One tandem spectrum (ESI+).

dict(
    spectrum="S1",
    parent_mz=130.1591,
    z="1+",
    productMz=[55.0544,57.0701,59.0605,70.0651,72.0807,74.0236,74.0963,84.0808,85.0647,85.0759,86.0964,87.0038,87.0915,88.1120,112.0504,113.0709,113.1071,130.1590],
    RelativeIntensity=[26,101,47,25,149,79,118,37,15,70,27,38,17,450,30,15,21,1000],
    ion=["C4H7+","C4H9+","","","C4H10N+","","C4H12N+","","","","C5H12N+","","","C5H14N+","","","","C8H20N+ (precursor)"]
)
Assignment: Composition C8H20N+; not identified further. Likely class: Organonitrogen compounds. Retention time: 9.4 min.

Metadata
Sample origin: Mus musculus
Instrument: Q Exactive
Study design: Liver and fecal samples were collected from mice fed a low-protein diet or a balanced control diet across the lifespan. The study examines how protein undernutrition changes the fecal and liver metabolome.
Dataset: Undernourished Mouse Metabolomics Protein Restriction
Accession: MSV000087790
